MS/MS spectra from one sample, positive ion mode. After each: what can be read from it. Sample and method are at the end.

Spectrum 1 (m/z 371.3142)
{"Mz": [56.0571, 57.0704, 59.0597, 71.0849, 83.0511, 91.0555, 92.0570, 101.0592, 111.0441, 113.1318, 114.1349, 124.0410, 129.0541, 130.0594, 147.0644, 148.0682, 221.0795, 328.2004], "RelativeIntensity": [4, 30, 3, 19, 4, 4, 3, 29, 20, 7, 3, 4, 100, 7, 52, 9, 5, 3], "label": ["", "C4H9+", "", "C5H11+", "", "", "", "C5H9O2+", "C6H7O2+", "", "", "", "C6H9O3+", "", "C6H11O4+", "", "", ""]}
What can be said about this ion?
Tentative: Di(2-ethylhexyl) adipate (C22H42O4, [M+H]+), CCCCC(CC)COC(=O)CCCCC(=O)OCC(CC)CCCC, or a close isomer. Class: Lipids and lipid-like molecules > Fatty Acyls. Elutes at 859 s.

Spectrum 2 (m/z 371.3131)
{"Mz": [55.0564, 57.0697, 71.0853, 72.0984, 80.9681, 83.0486, 84.0496, 101.0592, 109.1017, 111.0440, 129.0541, 130.0560, 130.0697, 147.0657, 246.1293, 248.9912, 250.9899, 311.2891], "RelativeIntensity": [18, 21, 58, 6, 6, 21, 6, 38, 9, 42, 100, 7, 6, 58, 5, 6, 8, 5], "label": ["", "C4H9+", "C5H11+", "", "", "C5H7O+", "", "C5H9O2+", "", "C6H7O2+", "C6H9O3+", "", "", "C6H11O4+", "", "", "", ""]}
Identity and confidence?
C22H42O4, [M+H]+: Di(2-ethylhexyl) adipate or an isomer (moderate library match). CCCCC(CC)COC(=O)CCCCC(=O)OCC(CC)CCCC. Elutes at 860 s.

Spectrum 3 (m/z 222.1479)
{"Mz": [65.0377, 69.0710, 81.0709, 84.9361, 86.0976, 91.0540, 93.0722, 120.0475, 135.0789, 162.1270, 206.0838, 207.1450], "RelativeIntensity": [24, 13, 13, 5, 21, 100, 8, 9, 5, 6, 8, 8], "label": ["C5H5+", "", "", "", "", "C7H7+", "", "", "", "C11H16N+ (C2H4O2 lost)", "", ""]}
What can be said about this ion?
The ion is C13H20NO2+. Elutes at 880 s.

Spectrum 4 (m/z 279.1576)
{"Mz": [57.0695, 71.0855, 93.0330, 121.0288, 121.0369, 149.0228, 149.0547, 150.0258, 167.0327], "RelativeIntensity": [9, 7, 5, 16, 14, 100, 5, 11, 3], "label": ["C4H9+", "C5H11+", "C6H5O+", "C7H5O2+", "", "C8H5O3+", "", "", ""]}
Annotation?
Likely formula C16H22O4 ([M+H]+, ion C16H23O4+). Class: Benzene and substituted derivatives. Elutes at 844 s.

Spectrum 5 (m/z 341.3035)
{"Mz": [55.0544, 57.0335, 57.0698, 67.0557, 69.0705, 71.0854, 81.0701, 83.0866, 85.1011, 95.0850, 97.1018, 109.1017, 111.1164, 137.1342, 139.1106, 173.1501, 285.2773, 341.3045], "RelativeIntensity": [15, 38, 99, 7, 6, 58, 9, 7, 32, 19, 14, 21, 5, 5, 5, 4, 21, 100], "label": ["C4H7+", "C3H5O+", "C4H9+", "", "C5H9+", "C5H11+", "C6H9+", "", "C6H13+", "C7H11+", "C7H13+", "C8H13+", "C8H15+", "", "C9H15O+", "", "C18H37O2+ (C3H4O lost)", "C21H41O3+ precursor"]}
Which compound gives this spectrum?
The ion is C21H41O3+. Class: Glycerolipids. Elutes at 817 s.

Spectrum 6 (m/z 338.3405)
{"Mz": [55.0544, 57.0697, 69.0699, 71.0872, 81.0679, 83.0857, 85.1019, 95.0850, 97.1012, 100.0737, 107.0861, 111.0809, 111.1175, 114.0914, 128.1065, 149.1338, 321.3193, 338.3412], "RelativeIntensity": [85, 100, 87, 31, 29, 98, 39, 58, 71, 22, 24, 39, 46, 36, 40, 24, 35, 87], "label": ["C4H7+", "C4H9+", "C5H9+", "", "", "C6H11+", "C6H13+", "C7H11+", "C7H13+", "", "C8H11+", "C7H11O+", "C8H15+", "C6H12NO+", "C7H14NO+", "", "", "C22H44NO+ precursor"]}
Which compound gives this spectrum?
Likely formula C22H43NO ([M+H]+, ion C22H44NO+). Elutes at 873 s.

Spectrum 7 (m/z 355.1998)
{"Mz": [45.0332, 59.0614, 67.0551, 69.0827, 73.0329, 84.0800, 86.0960, 91.0537, 93.0592, 132.1125, 147.0831, 178.1022, 191.1070, 192.1146, 192.1833, 263.1413, 267.2678, 355.2017], "RelativeIntensity": [13, 16, 9, 9, 6, 8, 55, 100, 8, 18, 8, 9, 7, 8, 9, 26, 7, 29], "label": ["C2H5O+", "", "C5H7+", "", "", "C5H10N+", "C5H12N+", "C7H7+", "", "", "", "", "C12H15O2+", "", "", "C19H19O+ (C2H8N2O2 lost)", "", "C21H27N2O3+ precursor"]}
Annotation?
The ion is C21H27N2O3+. Elutes at 816 s.

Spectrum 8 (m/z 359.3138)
{"Mz": [55.0543, 57.0321, 57.0700, 69.0698, 71.0855, 81.0701, 82.0728, 83.0848, 85.1013, 95.0861, 97.1008, 99.1172, 109.1008, 111.1161, 123.1164, 137.1317, 267.2672, 341.3043], "RelativeIntensity": [11, 8, 100, 12, 46, 16, 8, 20, 42, 48, 20, 7, 18, 13, 9, 7, 15, 21], "label": ["C4H7+", "", "C4H9+", "C5H9+", "C5H11+", "C6H9+", "", "C6H11+", "C6H13+", "C7H11+", "C7H13+", "C7H15+", "C8H13+", "C8H15+", "C9H15+", "C10H17+", "C18H35O+ (C3H8O3 lost)", "C21H41O3+ (H2O lost)"]}
Which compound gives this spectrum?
Likely formula C21H42O4 ([M+H]+, ion C21H43O4+). Elutes at 815 s.

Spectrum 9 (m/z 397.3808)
{"Mz": [81.0697, 83.0857, 85.1010, 91.0536, 95.0848, 97.1008, 105.0692, 109.1000, 121.1006, 123.1151, 133.1012, 135.1161, 147.1177, 149.1315, 161.1333, 163.1484, 175.1479, 397.3827], "RelativeIntensity": [31, 19, 34, 21, 65, 22, 18, 21, 33, 26, 43, 44, 46, 20, 32, 31, 27, 100], "label": ["C6H9+", "C6H11+", "C6H13+", "C7H7+", "C7H11+", "C7H13+", "C8H9+", "C8H13+", "C9H13+", "", "C10H13+", "C10H15+", "", "C11H17+", "", "C12H19+", "C13H19+", "C29H49+ precursor"]}
What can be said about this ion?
The ion is C29H49+. Elutes at 875 s.
Candidates, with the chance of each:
  7% CC=C(CCC(C)C1CCC2C3=CCC4CCCCC4(C)C3CCC21C)C(C)C as [M+H]+
  5% CCOC1CCC2(C)C(=CCC3C2CCC2(C)C(C(C)CCCC(C)C)CCC32)C1 as [M+H-H2O]+
  4% C=CC1CCC2(C)C(=CCC3C2CCC2(C)C(C(C)CCCC(C)C)CCC32)C1 as [M+H]+
  3% CCC(CCC(C)C1CCC2C(CC=C3CC(O)CCC3C)=CCCC21C)C(C)C as [M+H-H2O]+
  81% not listed

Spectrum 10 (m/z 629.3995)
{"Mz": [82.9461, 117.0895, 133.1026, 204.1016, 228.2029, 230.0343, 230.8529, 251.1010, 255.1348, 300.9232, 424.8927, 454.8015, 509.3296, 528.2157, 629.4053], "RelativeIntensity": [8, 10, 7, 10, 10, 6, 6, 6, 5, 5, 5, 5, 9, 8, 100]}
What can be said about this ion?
Unknown. Elutes at 792 s.

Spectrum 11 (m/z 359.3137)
{"Mz": [55.0550, 57.0702, 67.0543, 69.0702, 71.0862, 81.0700, 83.0868, 85.1002, 95.0852, 97.1018, 109.1010, 111.1160, 123.1175, 151.1473, 267.2672, 285.2775, 341.3048, 342.3088], "RelativeIntensity": [12, 100, 20, 16, 37, 23, 12, 36, 68, 25, 25, 9, 15, 11, 23, 10, 33, 13], "label": ["C4H7+", "C4H9+", "C5H7+", "C5H9+", "C5H11+", "C6H9+", "", "C6H13+", "C7H11+", "C7H13+", "C8H13+", "C8H15+", "C9H15+", "C11H19+", "C18H35O+ (C3H8O3 lost)", "C18H37O2+ (C3H6O2 lost)", "C21H41O3+ (H2O lost)", ""]}
Identity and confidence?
Likely formula C21H42O4 ([M+H]+, ion C21H43O4+). Class: Glycerolipids. Elutes at 815 s.

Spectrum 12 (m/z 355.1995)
{"Mz": [57.0677, 59.0588, 79.0232, 84.0803, 86.0969, 91.0537, 92.0567, 97.1012, 105.0668, 111.1173, 123.0798, 137.0571, 146.0778, 161.0786, 179.1392, 247.1461, 263.1324, 319.1466], "RelativeIntensity": [9, 9, 9, 20, 100, 39, 8, 8, 10, 9, 12, 10, 8, 9, 10, 11, 14, 9], "label": ["", "", "", "C5H10N+", "C5H12N+", "C7H7+", "", "C7H13+", "", "C8H15+", "C8H11O+", "", "", "", "C7H19N2O3+", "", "", ""]}
Which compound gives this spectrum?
The ion is C21H27N2O3+. Elutes at 847 s.

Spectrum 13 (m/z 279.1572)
{"Mz": [57.0694, 60.0133, 79.0540, 90.9742, 91.0538, 93.0325, 109.0724, 121.0283, 123.0812, 129.0705, 149.0226, 150.0298, 153.0370, 159.1081, 161.0187, 173.1447, 236.1918, 264.1090], "RelativeIntensity": [17, 13, 8, 13, 8, 9, 11, 25, 13, 9, 100, 14, 12, 11, 8, 9, 7, 7], "label": ["C4H9+", "", "C6H7+", "", "C7H7+", "C6H5O+", "", "C7H5O2+", "C8H11O+", "C10H9+", "C8H5O3+", "", "", "", "", "", "", ""]}
Which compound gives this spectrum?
Likely formula C16H22O4 ([M+H]+, ion C16H23O4+). Class: Benzene and substituted derivatives. Elutes at 890 s.
Candidates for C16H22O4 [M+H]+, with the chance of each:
  30% Octyl hydrogen phthalate, CCCCCCCCOC(=O)c1ccccc1C(=O)O
  10% Diisobutyl phthalate, CC(C)COC(=O)c1ccccc1C(=O)OCC(C)C
  9% Dibutyl phthalate, CCCCOC(=O)c1ccccc1C(=O)OCCCC
  3% 2-(2-methylheptoxycarbonyl)benzoic acid, CCCCCC(C)COC(=O)c1ccccc1C(=O)O
  48% not listed

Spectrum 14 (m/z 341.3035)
{"Mz": [55.0538, 57.0336, 57.0699, 58.0749, 67.0539, 71.0855, 81.0704, 83.0851, 85.1011, 95.0859, 97.1018, 109.1010, 113.1307, 125.0956, 125.1341, 127.1487, 267.2659, 341.3064], "RelativeIntensity": [15, 42, 100, 11, 12, 61, 10, 8, 31, 17, 23, 13, 9, 9, 9, 8, 9, 97], "label": ["C4H7+", "C3H5O+", "C4H9+", "", "C5H7+", "C5H11+", "C6H9+", "C6H11+", "C6H13+", "C7H11+", "C7H13+", "C8H13+", "", "C8H13O+", "", "C9H19+", "", "C21H41O3+ precursor"]}
Best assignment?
The ion is C21H41O3+. Class: Glycerolipids. Elutes at 814 s.

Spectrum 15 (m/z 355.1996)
{"Mz": [62.0085, 83.0489, 84.0821, 86.0966, 91.0551, 95.0865, 109.1020, 111.0780, 142.0782, 149.0221, 151.1481, 199.0965, 247.1437, 247.1721, 263.1381, 263.2276, 311.1657, 355.2016], "RelativeIntensity": [8, 11, 12, 100, 94, 9, 9, 7, 8, 7, 10, 8, 10, 7, 10, 10, 10, 40], "label": ["", "C5H7O+", "", "C5H12N+", "", "", "C8H13+", "", "", "", "C11H19+", "", "C14H19N2O2+", "", "C14H19N2O3+ (C7H8 lost)", "", "", "C21H27N2O3+ precursor"]}
Annotation?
The ion is C21H27N2O3+. Elutes at 814 s.

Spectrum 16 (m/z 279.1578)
{"Mz": [71.0852, 72.0471, 81.0685, 83.0863, 109.0660, 117.0580, 119.0476, 119.0928, 121.0280, 149.0223, 150.0269, 164.9203, 177.0961, 179.1756, 183.1009, 189.1641, 215.1833, 225.1658], "RelativeIntensity": [15, 11, 18, 7, 8, 7, 5, 7, 37, 100, 22, 7, 9, 7, 7, 6, 9, 11], "label": ["C5H11+", "", "", "C6H11+", "", "", "", "", "C7H5O2+", "C8H5O3+", "", "", "", "", "C10H15O3+ (C6H8O lost)", "C14H21+ (C2H2O4 lost)", "", ""]}
Best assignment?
Likely formula C16H22O4 ([M+H]+, ion C16H23O4+). Class: Benzene and substituted derivatives. Elutes at 840 s.
Candidates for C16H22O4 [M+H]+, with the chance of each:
  29% Dibutyl phthalate, CCCCOC(=O)c1ccccc1C(=O)OCCCC
  4% Diisobutyl phthalate, CC(C)COC(=O)c1ccccc1C(=O)OCC(C)C
  67% not listed

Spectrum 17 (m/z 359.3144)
{"Mz": [55.0554, 57.0694, 67.0534, 71.0844, 72.0862, 81.0693, 83.0871, 85.1009, 95.0846, 97.1008, 109.1006, 123.1162, 137.1306, 155.1802, 267.2660, 268.2691, 285.2785, 341.3058], "RelativeIntensity": [20, 100, 17, 58, 9, 23, 21, 68, 68, 30, 45, 30, 11, 13, 37, 14, 22, 42], "label": ["", "C4H9+", "C5H7+", "", "", "C6H9+", "", "C6H13+", "C7H11+", "C7H13+", "C8H13+", "C9H15+", "", "", "", "", "C18H37O2+ (C3H6O2 lost)", "C21H41O3+ (H2O lost)"]}
What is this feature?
Likely formula C21H42O4 ([M+H]+, ion C21H43O4+). Class: Glycerolipids. Elutes at 813 s.

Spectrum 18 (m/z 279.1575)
{"Mz": [57.0701, 65.0382, 71.0843, 121.0308, 149.0231, 149.0440, 150.0266, 167.0320], "RelativeIntensity": [4, 3, 7, 12, 100, 3, 11, 5], "label": ["C4H9+", "", "", "", "C8H5O3+", "", "", ""]}
What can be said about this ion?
Likely formula C16H22O4 ([M+H]+, ion C16H23O4+). Elutes at 845 s.
Candidates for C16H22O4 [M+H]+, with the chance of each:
  9% Octyl hydrogen phthalate, CCCCCCCCOC(=O)c1ccccc1C(=O)O
  9% Dibutyl phthalate, CCCCOC(=O)c1ccccc1C(=O)OCCCC
  82% not listed

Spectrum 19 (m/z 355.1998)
{"Mz": [44.9246, 59.0614, 59.0712, 72.0816, 84.0809, 86.0965, 87.1107, 90.9772, 91.0537, 91.0666, 112.0749, 125.0932, 133.0857, 134.0665, 155.0710, 210.1936, 263.1470, 355.1975], "RelativeIntensity": [8, 9, 10, 7, 14, 100, 6, 7, 38, 7, 7, 7, 8, 6, 6, 10, 6, 15], "label": ["", "", "", "C4H10N+", "C5H10N+", "C5H12N+", "", "", "C7H7+", "", "C6H10NO+", "", "", "", "C8H11O3+", "", "", "C21H27N2O3+ precursor"]}
Annotation?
The ion is C21H27N2O3+. Elutes at 791 s.

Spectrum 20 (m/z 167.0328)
{"Mz": [45.0335, 65.0395, 79.0528, 93.1178, 98.0176, 109.0763, 121.0273, 121.1045, 122.0311, 149.0237, 149.0838, 149.0976, 150.0254, 151.0269], "RelativeIntensity": [15, 16, 6, 10, 7, 8, 32, 5, 8, 100, 11, 11, 8, 9], "label": ["", "", "", "", "", "", "C7H5O2+ (CH2O2 lost)", "", "", "C8H5O3+ (H2O lost)", "", "", "", ""]}
Annotation?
Likely formula C8H6O4 ([M+H]+, ion C8H7O4+). Elutes at 845 s.

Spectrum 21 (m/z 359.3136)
{"Mz": [45.0377, 55.0591, 57.0697, 69.0706, 71.0855, 81.0699, 83.0857, 85.1015, 95.0848, 109.1005, 111.1167, 121.0995, 123.1169, 135.0469, 137.1342, 249.2556, 267.2669, 341.3059], "RelativeIntensity": [9, 9, 100, 11, 29, 17, 19, 36, 24, 19, 11, 10, 22, 10, 17, 9, 37, 37], "label": ["", "", "C4H9+", "C5H9+", "C5H11+", "C6H9+", "C6H11+", "C6H13+", "C7H11+", "C8H13+", "C8H15+", "", "C9H15+", "", "", "", "C18H35O+ (C3H8O3 lost)", "C21H41O3+ (H2O lost)"]}
Annotation?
Likely formula C21H42O4 ([M+H]+, ion C21H43O4+). Class: Glycerolipids. Elutes at 813 s.

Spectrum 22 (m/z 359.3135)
{"Mz": [57.0704, 69.0705, 71.0848, 81.0698, 83.0872, 85.1008, 87.9208, 95.0861, 97.1014, 109.0574, 109.1009, 131.0699, 153.1638, 173.1313, 267.2687, 329.1591, 341.3036, 342.3099], "RelativeIntensity": [100, 28, 21, 35, 21, 66, 16, 30, 19, 16, 41, 15, 15, 14, 27, 14, 39, 16], "label": ["C4H9+", "C5H9+", "C5H11+", "C6H9+", "", "C6H13+", "", "C7H11+", "C7H13+", "", "C8H13+", "C6H11O3+", "C11H21+", "C13H17+", "C18H35O+ (C3H8O3 lost)", "", "C21H41O3+ (H2O lost)", ""]}
What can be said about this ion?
Likely formula C21H42O4 ([M+H]+, ion C21H43O4+). Elutes at 812 s.

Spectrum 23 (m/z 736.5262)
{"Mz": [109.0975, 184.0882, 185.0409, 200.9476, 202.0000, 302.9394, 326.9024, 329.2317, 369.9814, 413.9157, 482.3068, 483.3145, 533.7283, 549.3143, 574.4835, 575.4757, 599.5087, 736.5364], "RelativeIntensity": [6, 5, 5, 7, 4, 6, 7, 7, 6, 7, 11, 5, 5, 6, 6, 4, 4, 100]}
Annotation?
No annotation. Elutes at 905 s.

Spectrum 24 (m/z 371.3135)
{"Mz": [57.0704, 59.0634, 60.0514, 71.0854, 91.0556, 101.0601, 111.0442, 113.1326, 129.0548, 130.0616, 147.0657, 148.0656, 162.0877, 185.1308, 234.9489, 265.0216, 268.2624, 308.2248], "RelativeIntensity": [23, 7, 9, 21, 11, 81, 50, 8, 100, 12, 43, 10, 10, 7, 6, 10, 8, 10], "label": ["C4H9+", "", "", "C5H11+", "", "C5H9O2+", "C6H7O2+", "", "C6H9O3+", "", "C6H11O4+", "", "", "", "", "", "", ""]}
What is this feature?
C22H42O4, [M+H]+: Di(2-ethylhexyl) adipate or an isomer (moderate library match). CCCCC(CC)COC(=O)CCCCC(=O)OCC(CC)CCCC. Elutes at 899 s.

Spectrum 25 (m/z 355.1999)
{"Mz": [56.9165, 69.0704, 83.0843, 86.0969, 90.9754, 91.0535, 93.0696, 105.0695, 146.1050, 159.1203, 167.1046, 169.0892, 184.0759, 195.1993, 263.1417, 275.9843, 321.2846, 355.2042], "RelativeIntensity": [11, 10, 10, 67, 14, 100, 14, 13, 10, 10, 13, 10, 10, 14, 22, 10, 10, 24], "label": ["", "C5H9+", "", "C5H12N+", "", "C7H7+", "C7H9+", "C8H9+", "", "", "", "C12H11N+•", "C12H10NO+", "", "C19H19O+ (C2H8N2O2 lost)", "", "", "C21H27N2O3+ precursor"]}
Identity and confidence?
The ion is C21H27N2O3+. Elutes at 809 s.

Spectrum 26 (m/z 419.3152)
{"Mz": [57.0698, 59.0452, 71.0855, 72.0888, 80.9456, 85.1009, 107.0484, 111.0440, 121.0276, 127.1484, 149.0234, 149.0502, 150.0254, 167.0332, 243.0660, 275.1704], "RelativeIntensity": [42, 5, 51, 2, 3, 25, 2, 4, 3, 33, 100, 3, 5, 8, 3, 2], "label": ["C4H9+", "", "C5H11+", "", "", "C6H13+", "", "", "", "C9H19+", "C8H5O3+", "", "", "C8H7O4+", "", ""]}
Which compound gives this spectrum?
Formula C26H42O4 ([M+H]+), rings plus double bonds: 6. No structure assigned. Elutes at 904 s.

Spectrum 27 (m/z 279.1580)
{"Mz": [57.0696, 65.0375, 81.0682, 93.0338, 107.0754, 121.0249, 121.0387, 132.0874, 149.0233, 150.0259, 173.0526, 175.1068, 187.1026, 191.1100, 217.1631, 225.1412, 237.1494], "RelativeIntensity": [10, 7, 4, 5, 3, 4, 12, 5, 100, 9, 5, 3, 5, 4, 8, 5, 3], "label": ["C4H9+", "", "", "C6H5O+", "", "", "", "", "C8H5O3+", "", "", "", "", "", "", "", ""]}
What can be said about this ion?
Likely formula C16H22O4 ([M+H]+, ion C16H23O4+). Class: Benzene and substituted derivatives. Elutes at 876 s.

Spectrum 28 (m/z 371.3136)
{"Mz": [55.0543, 57.0695, 57.0804, 58.0772, 71.0842, 101.0590, 101.0828, 107.9688, 111.0443, 113.1327, 129.0540, 130.0544, 130.1050, 147.0649, 148.0711, 149.1290, 190.0752, 356.0720], "RelativeIntensity": [13, 56, 8, 12, 13, 71, 11, 10, 52, 18, 92, 10, 12, 100, 9, 9, 9, 10], "label": ["C4H7+", "C4H9+", "", "", "", "C5H9O2+", "", "", "C6H7O2+", "", "C6H9O3+", "", "", "C6H11O4+", "", "", "", ""]}
What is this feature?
C22H42O4, [M+H]+: Di(2-ethylhexyl) adipate or an isomer (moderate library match). CCCCC(CC)COC(=O)CCCCC(=O)OCC(CC)CCCC. Belongs to Fatty Acyls. Elutes at 873 s.

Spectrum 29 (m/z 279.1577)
{"Mz": [45.0349, 57.0699, 71.0850, 76.9740, 93.0688, 100.0185, 103.0567, 112.0756, 121.0279, 147.0480, 149.0224, 149.0443, 150.0243, 150.0535, 154.0758, 163.0741, 167.0335, 174.0576], "RelativeIntensity": [8, 33, 10, 9, 11, 11, 9, 9, 29, 11, 100, 12, 9, 10, 12, 11, 8, 9], "label": ["", "C4H9+", "C5H11+", "", "C7H9+", "", "", "", "C7H5O2+", "", "C8H5O3+", "", "", "", "", "C10H11O2+", "C8H7O4+", ""]}
Identity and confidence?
Likely formula C16H22O4 ([M+H]+, ion C16H23O4+). Elutes at 876 s.
Candidates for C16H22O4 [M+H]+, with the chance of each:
  19% Diisobutyl phthalate, CC(C)COC(=O)c1ccccc1C(=O)OCC(C)C
  8% Octyl hydrogen phthalate, CCCCCCCCOC(=O)c1ccccc1C(=O)O
  4% Dibutyl phthalate, CCCCOC(=O)c1ccccc1C(=O)OCCCC
  69% not listed

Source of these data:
Organism: Nepenthes x ventrata
Instrument: Bruker Daltonics maXis series
Treatment: untreated (no prey)
Method: diluted 1:10 injection, positive mode
Extract: non-polar (MTBE)
Time: 0 h
Material: pitcher tissue
Study: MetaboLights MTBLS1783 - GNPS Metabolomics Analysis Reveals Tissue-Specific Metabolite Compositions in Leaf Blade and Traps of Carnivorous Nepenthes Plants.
Tags: GNPS Metabolomics MetaboLights
